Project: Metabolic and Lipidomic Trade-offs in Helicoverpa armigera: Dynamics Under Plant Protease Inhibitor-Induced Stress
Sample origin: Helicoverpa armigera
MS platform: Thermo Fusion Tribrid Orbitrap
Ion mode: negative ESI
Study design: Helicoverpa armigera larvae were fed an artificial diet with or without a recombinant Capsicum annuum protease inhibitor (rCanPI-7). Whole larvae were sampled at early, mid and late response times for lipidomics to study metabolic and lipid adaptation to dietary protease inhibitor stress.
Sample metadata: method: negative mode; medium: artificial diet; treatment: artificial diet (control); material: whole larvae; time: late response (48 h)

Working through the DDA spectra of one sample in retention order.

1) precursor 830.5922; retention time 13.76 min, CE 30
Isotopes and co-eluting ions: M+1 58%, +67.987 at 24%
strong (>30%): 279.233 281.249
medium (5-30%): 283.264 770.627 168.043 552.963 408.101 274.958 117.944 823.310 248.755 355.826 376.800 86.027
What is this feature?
Peaks explained: 283.264 C18H35O2-, 281.249 C18H33O2-, 279.233 C18H31O2-. C45H85NO10P-; most likely C44H84NO8P as [M+HCOO]-. No structure assigned.

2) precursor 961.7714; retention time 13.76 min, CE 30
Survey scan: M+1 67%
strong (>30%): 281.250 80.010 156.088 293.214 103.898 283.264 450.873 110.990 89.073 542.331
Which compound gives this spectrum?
Unassigned.

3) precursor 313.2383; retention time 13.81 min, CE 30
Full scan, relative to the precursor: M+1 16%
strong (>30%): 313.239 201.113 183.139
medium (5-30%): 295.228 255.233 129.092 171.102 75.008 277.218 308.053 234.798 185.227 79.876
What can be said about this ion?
Peaks explained: 295.228 C18H31O3-, 255.233 C16H31O2-, 201.113 C10H17O4-, 183.139 C11H19O2-, 171.102 C9H15O3-, 129.092 C7H13O2-. Composition C18H33O4-; not identified further. Likely class: Fatty Acyls. May be an in-source fragment.

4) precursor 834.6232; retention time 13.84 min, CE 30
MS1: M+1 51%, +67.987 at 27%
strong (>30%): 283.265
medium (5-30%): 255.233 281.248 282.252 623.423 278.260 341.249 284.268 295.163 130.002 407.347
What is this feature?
Assigned ions: 283.265 C18H35O2-, 255.233 C16H31O2-. Composition C45H89NO10P-; not identified further. Likely class: Glycerophospholipids.

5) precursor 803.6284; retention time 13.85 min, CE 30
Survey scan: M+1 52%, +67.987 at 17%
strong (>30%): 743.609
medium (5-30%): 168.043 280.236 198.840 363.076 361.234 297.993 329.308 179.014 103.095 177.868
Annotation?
Fragment formulas: 743.609 C42H84N2O6P-, 168.043 C4H11NO4P-. Fragments are those of a sphingomyelin. Mass fits SM 38:1;O2, C43H87N2O6P, as [M+HCOO]-.

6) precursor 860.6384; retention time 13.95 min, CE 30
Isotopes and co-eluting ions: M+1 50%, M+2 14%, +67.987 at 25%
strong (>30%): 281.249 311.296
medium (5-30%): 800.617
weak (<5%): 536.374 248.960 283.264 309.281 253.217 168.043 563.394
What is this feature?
Assigned ions: 800.617 C45H87NO8P-, 311.296 C20H39O2-, 281.249 C18H33O2-. [M+HCOO]- of PC 18:1_20:0, C46H90NO8P (rule-based lipid annotation). Chain lengths come from the fragments; sn-positions and double-bond positions are open.

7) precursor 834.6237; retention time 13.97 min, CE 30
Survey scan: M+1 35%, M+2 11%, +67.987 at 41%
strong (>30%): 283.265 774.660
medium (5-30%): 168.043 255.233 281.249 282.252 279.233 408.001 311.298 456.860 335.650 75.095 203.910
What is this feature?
Fragments: 283.265 C18H35O2-, 255.233 C16H31O2-, 168.043 C4H11NO4P-. Composition C45H89NO10P-; not identified further. Likely class: Glycerophospholipids.

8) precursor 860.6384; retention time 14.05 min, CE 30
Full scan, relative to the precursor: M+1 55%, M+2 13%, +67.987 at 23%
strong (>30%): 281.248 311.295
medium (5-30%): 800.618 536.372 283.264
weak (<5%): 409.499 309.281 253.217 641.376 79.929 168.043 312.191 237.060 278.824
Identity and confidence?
Peaks explained: 311.295 C20H39O2-, 281.248 C18H33O2-. Fragments are those of a phosphatidylcholine. Mass fits PC 18:1_20:0, C46H90NO8P, as [M+HCOO]-. Chain lengths come from the fragments; sn-positions and double-bond positions are open.

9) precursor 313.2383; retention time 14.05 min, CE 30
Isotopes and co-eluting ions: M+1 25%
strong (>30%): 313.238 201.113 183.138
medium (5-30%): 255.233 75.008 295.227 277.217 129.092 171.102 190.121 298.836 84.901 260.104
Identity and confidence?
Main product ions: 295.227 C18H31O3-, 277.217 C18H29O2-, 255.233 C16H31O2-, 201.113 C10H17O4-, 183.138 C11H19O2-, 75.008 C2H3O3-. Composition C18H33O4-; not identified further. Likely class: Fatty Acyls. May be an in-source fragment.

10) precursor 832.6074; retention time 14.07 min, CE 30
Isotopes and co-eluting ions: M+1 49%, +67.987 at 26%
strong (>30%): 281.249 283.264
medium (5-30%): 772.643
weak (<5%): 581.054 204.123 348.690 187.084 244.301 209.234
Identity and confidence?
Fragments: 283.264 C18H35O2-, 281.249 C18H33O2-, 204.123 C9H18NO4-. C45H87NO10P-; most likely C44H86NO8P as [M+HCOO]-. No structure assigned.

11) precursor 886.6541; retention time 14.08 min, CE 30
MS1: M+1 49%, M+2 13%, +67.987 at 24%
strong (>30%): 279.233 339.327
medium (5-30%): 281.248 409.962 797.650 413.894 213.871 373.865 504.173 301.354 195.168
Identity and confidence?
Main product ions: 339.327 C22H43O2-, 281.248 C18H33O2-, 279.233 C18H31O2-. C49H93NO10P-; most likely C48H92NO8P as [M+HCOO]-. No structure assigned.

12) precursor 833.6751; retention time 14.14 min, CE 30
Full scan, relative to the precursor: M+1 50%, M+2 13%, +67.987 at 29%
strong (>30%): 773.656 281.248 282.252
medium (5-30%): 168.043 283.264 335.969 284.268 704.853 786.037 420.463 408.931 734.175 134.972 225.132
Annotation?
Fragment formulas: 773.656 C44H90N2O6P-, 283.264 C18H35O2-, 281.248 C18H33O2-, 168.043 C4H11NO4P-. Fragments are those of a sphingomyelin. Mass fits SM 40:0;O2, C45H93N2O6P, as [M+HCOO]-.
